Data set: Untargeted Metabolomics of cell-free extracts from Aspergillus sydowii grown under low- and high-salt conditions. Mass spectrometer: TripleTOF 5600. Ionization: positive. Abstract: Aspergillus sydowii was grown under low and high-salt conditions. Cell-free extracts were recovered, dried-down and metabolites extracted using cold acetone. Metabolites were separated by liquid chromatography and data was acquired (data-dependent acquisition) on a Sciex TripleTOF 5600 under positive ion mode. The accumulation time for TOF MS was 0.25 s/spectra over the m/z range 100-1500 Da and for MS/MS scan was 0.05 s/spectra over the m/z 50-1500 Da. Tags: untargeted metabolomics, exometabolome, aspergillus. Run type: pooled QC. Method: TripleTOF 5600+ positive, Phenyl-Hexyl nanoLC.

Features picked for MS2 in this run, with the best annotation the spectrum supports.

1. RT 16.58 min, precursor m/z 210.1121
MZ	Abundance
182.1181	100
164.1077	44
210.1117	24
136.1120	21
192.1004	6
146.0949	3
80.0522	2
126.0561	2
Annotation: Likely formula C11H15NO3 ([M+H]+, ion C11H16NO3+).
Fragment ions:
m/z 210.1117 C11H16NO3+ (precursor)
m/z 182.1181 C10H16NO2+
m/z 164.1077 C10H14NO+
m/z 136.1120 C9H14N+

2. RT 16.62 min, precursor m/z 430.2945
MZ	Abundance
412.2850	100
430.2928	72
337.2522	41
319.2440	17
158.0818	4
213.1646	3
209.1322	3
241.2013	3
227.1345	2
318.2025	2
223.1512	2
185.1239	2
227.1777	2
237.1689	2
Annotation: The ion is C26H40NO4+.
Fragment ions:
m/z 430.2928 C26H40NO4+ (precursor)
m/z 412.2850 C26H38NO3+
m/z 337.2522 C24H33O+
m/z 319.2440 C24H31+
m/z 158.0818 C7H12NO3+

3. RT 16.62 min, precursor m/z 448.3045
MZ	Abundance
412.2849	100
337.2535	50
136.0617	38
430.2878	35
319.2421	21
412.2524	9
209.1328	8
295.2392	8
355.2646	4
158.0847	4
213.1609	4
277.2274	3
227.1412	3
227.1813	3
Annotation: The ion is C26H42NO5+.
Fragment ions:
m/z 412.2849 C26H38NO3+
m/z 355.2646 C24H35O2+
m/z 337.2535 C24H33O+
m/z 319.2421 C24H31+
m/z 209.1328 C16H17+
m/z 136.0617 C4H10NO4+

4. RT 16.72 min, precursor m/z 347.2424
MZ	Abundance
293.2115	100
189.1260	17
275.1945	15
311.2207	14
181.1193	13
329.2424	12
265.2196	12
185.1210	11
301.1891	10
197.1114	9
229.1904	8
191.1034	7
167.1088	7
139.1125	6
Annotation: Likely formula C18H34O6 ([M+H]+, ion C18H35O6+).
Ranked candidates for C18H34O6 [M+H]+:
Phloionic acid, O=C(O)CCCCCCCC(O)C(O)CCCCCCCC(=O)O (38%)
not listed (62%)
Fragment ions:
m/z 311.2207 C18H31O4+
m/z 293.2115 C18H29O3+
m/z 139.1125 C9H15O+

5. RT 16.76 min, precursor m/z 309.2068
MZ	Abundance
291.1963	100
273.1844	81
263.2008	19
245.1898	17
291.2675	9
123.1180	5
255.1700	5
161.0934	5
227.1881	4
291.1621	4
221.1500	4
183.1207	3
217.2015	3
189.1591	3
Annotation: The ion is C18H29O4+.
Fragment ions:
m/z 291.1963 C18H27O3+
m/z 273.1844 C18H25O2+
m/z 263.2008 C17H27O2+
m/z 245.1898 C17H25O+
m/z 123.1180 C9H15+

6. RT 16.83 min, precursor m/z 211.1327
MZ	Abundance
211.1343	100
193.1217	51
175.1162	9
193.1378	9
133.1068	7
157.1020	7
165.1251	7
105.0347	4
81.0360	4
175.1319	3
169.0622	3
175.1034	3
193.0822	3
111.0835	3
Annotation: Likely formula C12H18O3 ([M+H]+, ion C12H19O3+).
Fragment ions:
m/z 211.1343 C12H19O3+ (precursor)
m/z 193.1217 C12H17O2+
m/z 157.1020 C12H13+
m/z 105.0347 C7H5O+

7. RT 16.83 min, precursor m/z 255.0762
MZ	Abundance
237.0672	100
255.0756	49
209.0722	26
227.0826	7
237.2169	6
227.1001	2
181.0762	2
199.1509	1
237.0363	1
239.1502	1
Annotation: Likely formula C14H10N2O3 ([M+H]+, ion C14H11N2O3+).
Ranked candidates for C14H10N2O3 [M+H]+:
6-(hydroxymethyl)phenazine-1-carboxylic acid, O=C(O)c1cccc2nc3c(CO)cccc3nc12 (23%)
not listed (77%)
Fragment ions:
m/z 255.0756 C14H11N2O3+ (precursor)
m/z 237.0672 C14H9N2O2+
m/z 227.0826 C13H11N2O2+
m/z 209.0722 C13H9N2O+

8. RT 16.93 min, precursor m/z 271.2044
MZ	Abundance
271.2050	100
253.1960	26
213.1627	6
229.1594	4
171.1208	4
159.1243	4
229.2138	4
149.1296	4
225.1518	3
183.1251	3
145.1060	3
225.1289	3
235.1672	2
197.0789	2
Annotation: The ion is C19H27O+.
Ranked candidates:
CC1=CC2=CCC3C(CCC4(C)C(=O)CCC34)C2CC1 as [M+H]+ (14%)
Dehydroepiandrosterone, CC12CCC3C(CC=C4CC(O)CCC43C)C1CCC2=O as [M+H-H2O]+ (6%)
androstanedione, CC12CCC3C(CCC4CC(=O)CCC43C)C1CCC2=O as [M+H-H2O]+ (6%)
not listed (74%)
Fragment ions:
m/z 271.2050 C19H27O+ (precursor)
m/z 253.1960 C19H25+
m/z 229.1594 C16H21O+
m/z 213.1627 C16H21+

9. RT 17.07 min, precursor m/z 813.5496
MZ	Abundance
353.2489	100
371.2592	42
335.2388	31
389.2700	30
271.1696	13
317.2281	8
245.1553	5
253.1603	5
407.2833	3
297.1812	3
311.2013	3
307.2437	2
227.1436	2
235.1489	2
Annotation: The ion is C48H77O10+.
Ranked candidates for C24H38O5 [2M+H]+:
7-Ketodeoxycholic acid, CC(CCC(=O)O)C1CCC2C3C(=O)CC4CC(O)CCC4(C)C3CC(O)C12C (30%)
not listed (70%)
Fragment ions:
m/z 389.2700 C24H37O4+
m/z 371.2592 C24H35O3+
m/z 353.2489 C24H33O2+
m/z 335.2388 C24H31O+
m/z 317.2281 C24H29+
m/z 271.1696 C18H23O2+
m/z 253.1603 C18H21O+
m/z 245.1553 C16H21O2+

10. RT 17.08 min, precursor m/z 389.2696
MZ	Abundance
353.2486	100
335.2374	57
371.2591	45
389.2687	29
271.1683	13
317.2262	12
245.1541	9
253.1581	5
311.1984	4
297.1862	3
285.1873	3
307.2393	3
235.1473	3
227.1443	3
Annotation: The ion is C24H37O4+. Possibly an in-source product of 9.
Fragment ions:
m/z 389.2687 C24H37O4+ (precursor)
m/z 371.2591 C24H35O3+
m/z 353.2486 C24H33O2+
m/z 335.2374 C24H31O+
m/z 317.2262 C24H29+
m/z 271.1683 C18H23O2+
m/z 245.1541 C16H21O2+

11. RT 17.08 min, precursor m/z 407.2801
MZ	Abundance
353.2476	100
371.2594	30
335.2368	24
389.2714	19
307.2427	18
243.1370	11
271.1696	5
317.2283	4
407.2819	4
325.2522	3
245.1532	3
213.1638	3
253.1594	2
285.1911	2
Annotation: C24H38O5, [M+H]+: 3-alpha-7-beta-12-keto or an isomer (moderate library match). CC(CCC(=O)O)C1CCC2C3C(O)CC4CC(O)CCC4(C)C3CC(=O)C12C Alternative with the same formula: 7-Ketodeoxycholic acid (CC(CCC(=O)O)C1CCC2C3C(=O)CC4CC(O)CCC4(C)C3CC(O)C12C).
Fragment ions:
m/z 407.2819 C24H39O5+ (precursor)
m/z 389.2714 C24H37O4+
m/z 371.2594 C24H35O3+
m/z 353.2476 C24H33O2+
m/z 335.2368 C24H31O+
m/z 325.2522 C23H33O+
m/z 317.2283 C24H29+
m/z 307.2427 C23H31+
m/z 245.1532 C16H21O2+
m/z 213.1638 C16H21+

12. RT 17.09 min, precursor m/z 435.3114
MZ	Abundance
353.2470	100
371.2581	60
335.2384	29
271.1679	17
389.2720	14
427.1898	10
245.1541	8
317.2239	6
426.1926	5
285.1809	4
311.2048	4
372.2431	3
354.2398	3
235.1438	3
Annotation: Likely formula C26H42O5 ([M+H]+, ion C26H43O5+). Likely class: Steroids and steroid derivatives.
Ranked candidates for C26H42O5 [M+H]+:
CCOC(=O)CCC(C)C1CCC2C3C(O)CC4CC(O)CCC4(C)C3CC(=O)C12C (in silico) (19%)
not listed (81%)
Fragment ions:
m/z 389.2720 C24H37O4+
m/z 371.2581 C24H35O3+
m/z 353.2470 C24H33O2+
m/z 335.2384 C24H31O+
m/z 245.1541 C16H21O2+

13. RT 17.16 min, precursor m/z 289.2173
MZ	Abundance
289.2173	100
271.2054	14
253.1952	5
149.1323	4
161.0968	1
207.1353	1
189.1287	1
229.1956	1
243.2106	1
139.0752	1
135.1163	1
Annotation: Likely formula C19H28O2 ([M+H]+, ion C19H29O2+).
Ranked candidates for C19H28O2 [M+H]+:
CC12CCCC1C1CCC3=CC(=O)C(O)CC3(C)C1CC2 (11%)
CC12CCCC1C1CCC3CCC(=O)C(=O)C3(C)C1CC2 (4%)
CC12CCC3C(CCC4CCCCC43C)C1CC(=O)C2=O (4%)
not listed (81%)
Fragment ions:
m/z 289.2173 C19H29O2+ (precursor)
m/z 271.2054 C19H27O+
m/z 253.1952 C19H25+
m/z 243.2106 C18H27+
m/z 229.1956 C17H25+
m/z 189.1287 C13H17O+
m/z 161.0968 C11H13O+
m/z 149.1323 C11H17+
m/z 139.0752 C8H11O2+
m/z 135.1163 C10H15+

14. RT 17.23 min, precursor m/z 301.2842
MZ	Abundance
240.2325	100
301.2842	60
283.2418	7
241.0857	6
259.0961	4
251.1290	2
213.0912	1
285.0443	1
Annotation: Likely formula C17H36N2O2 ([M+H]+, ion C17H37N2O2+).
Ranked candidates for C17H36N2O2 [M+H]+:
lauramidopropyl dimethylamine oxide, CCCCCCCCCCCC(=O)NCCC[N+](C)(C)[O-] (30%)
N-[3-(2-hydroxyethylamino)propyl]dodecanamide, CCCCCCCCCCCC(=O)NCCCNCCO (4%)
N-[2-(2-hydroxyethylamino)ethyl]tridecanamide, CCCCCCCCCCCCC(=O)NCCNCCO (4%)
not listed (62%)
Fragment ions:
m/z 301.2842 C17H37N2O2+ (precursor)
m/z 240.2325 C15H30NO+

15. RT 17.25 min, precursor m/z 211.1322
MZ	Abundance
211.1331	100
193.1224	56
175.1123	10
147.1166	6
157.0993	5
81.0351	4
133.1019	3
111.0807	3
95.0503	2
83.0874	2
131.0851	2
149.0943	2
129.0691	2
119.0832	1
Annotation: Likely formula C12H18O3 ([M+H]+, ion C12H19O3+).
Fragment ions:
m/z 211.1331 C12H19O3+ (precursor)
m/z 193.1224 C12H17O2+
m/z 175.1123 C12H15O+
m/z 147.1166 C11H15+
m/z 133.1019 C10H13+
m/z 111.0807 C7H11O+
m/z 95.0503 C6H7O+

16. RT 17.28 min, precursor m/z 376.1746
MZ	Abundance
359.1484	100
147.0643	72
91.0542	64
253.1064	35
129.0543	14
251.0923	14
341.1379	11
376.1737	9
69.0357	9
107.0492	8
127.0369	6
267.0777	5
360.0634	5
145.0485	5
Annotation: Likely formula C20H22O6 ([M+NH4]+, ion C20H26NO6+).
Ranked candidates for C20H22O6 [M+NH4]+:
OCC(O)C1OC(c2ccccc2)OC2COC(c3ccccc3)OC21 (16%)
OCC1OC(c2ccccc2)OC2COC(c3ccccc3)OC2C1O (6%)
OCC1OC(c2ccccc2)OCC2OC(c3ccccc3)OC2C1O (5%)
OC1COC(c2ccccc2)OCC2OC(c3ccccc3)OC2C1O (5%)
OCC1OC(c2ccccc2)OC2C(CO)OC(c3ccccc3)OC12 (4%)
not listed (64%)
Fragment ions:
m/z 376.1737 C20H26NO6+ (precursor)
m/z 359.1484 C20H23O6+
m/z 341.1379 C20H21O5+
m/z 253.1064 C13H17O5+
m/z 251.0923 C13H15O5+
m/z 147.0643 C6H11O4+
m/z 145.0485 C6H9O4+
m/z 129.0543 C6H9O3+
m/z 107.0492 C7H7O+
m/z 91.0542 C7H7+

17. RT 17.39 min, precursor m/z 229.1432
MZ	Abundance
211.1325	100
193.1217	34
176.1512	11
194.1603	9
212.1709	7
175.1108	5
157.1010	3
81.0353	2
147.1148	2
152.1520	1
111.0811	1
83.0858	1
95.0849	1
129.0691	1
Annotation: Likely formula C12H20O4 ([M+H]+, ion C12H21O4+).
Fragment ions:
m/z 211.1325 C12H19O3+
m/z 193.1217 C12H17O2+
m/z 175.1108 C12H15O+

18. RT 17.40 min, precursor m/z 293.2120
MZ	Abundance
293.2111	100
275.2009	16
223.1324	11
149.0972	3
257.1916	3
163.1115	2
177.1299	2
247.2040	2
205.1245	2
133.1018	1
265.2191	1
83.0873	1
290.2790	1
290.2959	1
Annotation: The ion is C18H29O3+.
Fragment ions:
m/z 293.2111 C18H29O3+ (precursor)
m/z 275.2009 C18H27O2+
m/z 257.1916 C18H25O+
m/z 223.1324 C13H19O3+
m/z 163.1115 C11H15O+
m/z 149.0972 C10H13O+
m/z 133.1018 C10H13+

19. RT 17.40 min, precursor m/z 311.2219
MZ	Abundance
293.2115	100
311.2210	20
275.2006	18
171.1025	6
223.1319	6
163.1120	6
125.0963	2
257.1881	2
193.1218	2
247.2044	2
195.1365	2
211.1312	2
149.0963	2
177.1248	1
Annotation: The ion is C18H31O4+.
Fragment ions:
m/z 311.2210 C18H31O4+ (precursor)
m/z 293.2115 C18H29O3+
m/z 275.2006 C18H27O2+
m/z 223.1319 C13H19O3+
m/z 171.1025 C9H15O3+
m/z 163.1120 C11H15O+

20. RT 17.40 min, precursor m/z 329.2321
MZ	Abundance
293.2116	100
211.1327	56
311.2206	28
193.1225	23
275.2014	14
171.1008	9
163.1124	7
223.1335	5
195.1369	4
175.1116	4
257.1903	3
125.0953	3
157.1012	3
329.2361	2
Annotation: Likely formula C18H32O5 ([M+H]+, ion C18H33O5+).
Fragment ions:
m/z 329.2361 C18H33O5+ (precursor)
m/z 311.2206 C18H31O4+
m/z 293.2116 C18H29O3+
m/z 275.2014 C18H27O2+
m/z 211.1327 C12H19O3+
m/z 195.1369 C12H19O2+
m/z 171.1008 C9H15O3+
m/z 163.1124 C11H15O+

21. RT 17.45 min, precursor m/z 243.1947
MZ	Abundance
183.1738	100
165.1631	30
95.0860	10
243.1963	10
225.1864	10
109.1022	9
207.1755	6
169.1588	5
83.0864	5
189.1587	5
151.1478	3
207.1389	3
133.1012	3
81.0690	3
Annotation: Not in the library, but it fragments like FA 12:1;O offset by +28.0313 = +C2H4. Ion C14H27O3+, neutral C14H26O3. The formula is firmer than the structure.
Fragment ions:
m/z 243.1963 C14H27O3+ (precursor)
m/z 225.1864 C14H25O2+
m/z 207.1755 C14H23O+
m/z 183.1738 C12H23O+
m/z 165.1631 C12H21+
m/z 133.1012 C10H13+
m/z 109.1022 C8H13+
m/z 95.0860 C7H11+
m/z 83.0864 C6H11+
m/z 81.0690 C6H9+

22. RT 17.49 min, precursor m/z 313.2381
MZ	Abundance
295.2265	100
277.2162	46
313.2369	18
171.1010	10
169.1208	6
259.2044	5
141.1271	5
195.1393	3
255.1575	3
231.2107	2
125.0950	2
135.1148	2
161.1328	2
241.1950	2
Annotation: Level 3: related to FA 18:3;O, with +H2O (+18.0106 Da). Ion formula C18H33O4+. Most simply water added: a hydrated form, or a less dehydrated ion of the same compound, position undetermined. The scaffold is a hypothesis.
Fragment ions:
m/z 313.2369 C18H33O4+ (precursor)
m/z 295.2265 C18H31O3+
m/z 277.2162 C18H29O2+
m/z 259.2044 C18H27O+
m/z 241.1950 C18H25+
m/z 231.2107 C17H27+
m/z 161.1328 C12H17+

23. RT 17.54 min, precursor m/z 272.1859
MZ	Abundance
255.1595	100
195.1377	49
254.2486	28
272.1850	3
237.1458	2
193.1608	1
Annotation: Likely formula C14H22O4 ([M+NH4]+, ion C14H26NO4+).
Fragment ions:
m/z 272.1850 C14H26NO4+ (precursor)
m/z 255.1595 C14H23O4+
m/z 195.1377 C12H19O2+

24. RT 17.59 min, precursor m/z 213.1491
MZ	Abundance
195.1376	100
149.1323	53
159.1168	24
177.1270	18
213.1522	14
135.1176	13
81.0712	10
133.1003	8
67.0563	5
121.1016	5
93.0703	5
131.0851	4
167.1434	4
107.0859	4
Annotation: Likely formula C12H20O3 ([M+H]+, ion C12H21O3+).
Ranked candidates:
Dodecanedioic acid, O=C(O)CCCCCCCCCCC(=O)O as [M+H-H2O]+ (17%)
oxacyclotridecane-2,9-dione, O=C1CCCCCCC(=O)OCCCC1 as [M+H]+ (5%)
not listed (78%)
Fragment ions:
m/z 195.1376 C12H19O2+
m/z 177.1270 C12H17O+
m/z 159.1168 C12H15+
m/z 149.1323 C11H17+
m/z 135.1176 C10H15+
m/z 133.1003 C10H13+
m/z 121.1016 C9H13+
m/z 93.0703 C7H9+

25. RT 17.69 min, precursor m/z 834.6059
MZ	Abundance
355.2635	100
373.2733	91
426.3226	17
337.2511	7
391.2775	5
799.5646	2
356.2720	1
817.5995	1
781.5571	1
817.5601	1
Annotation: The ion is C48H84NO10+.
Fragment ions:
m/z 426.3226 C24H44NO5+
m/z 373.2733 C24H37O3+
m/z 355.2635 C24H35O2+
m/z 337.2511 C24H33O+

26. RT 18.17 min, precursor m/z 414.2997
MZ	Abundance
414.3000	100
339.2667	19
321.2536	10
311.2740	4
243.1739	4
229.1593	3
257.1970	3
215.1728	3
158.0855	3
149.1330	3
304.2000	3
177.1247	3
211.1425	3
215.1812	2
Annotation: The ion is C26H40NO3+.
Ranked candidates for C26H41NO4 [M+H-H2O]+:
CC(CCC(=O)NCC(=O)O)C1CCC2C3CC=C4CC(O)CCC4(C)C3CCC12C (20%)
CC(CCC(=O)NCC(=O)O)C1CCC2C3CCC4CC(=O)CCC4(C)C3CCC12C (in silico) (3%)
not listed (77%)
Fragment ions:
m/z 414.3000 C26H40NO3+ (precursor)
m/z 339.2667 C24H35O+
m/z 311.2740 C23H35+
m/z 243.1739 C17H23O+
m/z 229.1593 C16H21O+
m/z 215.1812 C16H23+
m/z 149.1330 C11H17+

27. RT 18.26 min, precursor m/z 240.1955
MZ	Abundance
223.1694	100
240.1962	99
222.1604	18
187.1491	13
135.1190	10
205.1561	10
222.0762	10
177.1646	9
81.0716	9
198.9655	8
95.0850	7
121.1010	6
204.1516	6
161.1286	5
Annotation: The ion is C14H26NO2+.
Fragment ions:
m/z 240.1962 C14H26NO2+ (precursor)
m/z 223.1694 C14H23O2+
m/z 222.1604 C14H22O2+•
m/z 187.1491 C14H19+
m/z 177.1646 C13H21+
m/z 121.1010 C9H13+
m/z 95.0850 C7H11+

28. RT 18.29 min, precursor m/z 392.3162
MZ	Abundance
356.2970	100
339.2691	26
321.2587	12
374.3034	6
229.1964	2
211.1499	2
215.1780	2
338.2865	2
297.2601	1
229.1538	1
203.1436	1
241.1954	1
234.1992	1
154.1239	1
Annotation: The ion is C24H42NO3+.
Fragment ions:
m/z 374.3034 C24H40NO2+
m/z 356.2970 C24H38NO+
m/z 339.2691 C24H35O+
m/z 321.2587 C24H33+

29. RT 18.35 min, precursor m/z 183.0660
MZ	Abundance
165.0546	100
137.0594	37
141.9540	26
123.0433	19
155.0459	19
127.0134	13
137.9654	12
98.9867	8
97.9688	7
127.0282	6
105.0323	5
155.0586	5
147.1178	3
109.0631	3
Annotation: Likely formula C9H10O4 ([M+H]+, ion C9H11O4+).
Ranked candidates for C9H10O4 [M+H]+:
Dihydrocaffeic acid, O=C(O)CCc1ccc(O)c(O)c1 (15%)
COc1ccc(CC(=O)O)cc1O (5%)
4-Hydroxyphenyllactic acid, CC(O)(C(=O)O)c1ccc(O)cc1 (4%)
not listed (76%)
Fragment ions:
m/z 165.0546 C9H9O3+
m/z 137.0594 C8H9O2+
m/z 123.0433 C7H7O2+

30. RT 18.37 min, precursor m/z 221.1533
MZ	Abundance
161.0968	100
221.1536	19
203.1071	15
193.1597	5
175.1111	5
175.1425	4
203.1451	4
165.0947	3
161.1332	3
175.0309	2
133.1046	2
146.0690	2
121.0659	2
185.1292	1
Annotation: The ion is C14H21O2+.
Fragment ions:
m/z 221.1536 C14H21O2+ (precursor)
m/z 193.1597 C13H21O+
m/z 175.1111 C12H15O+
m/z 161.0968 C11H13O+
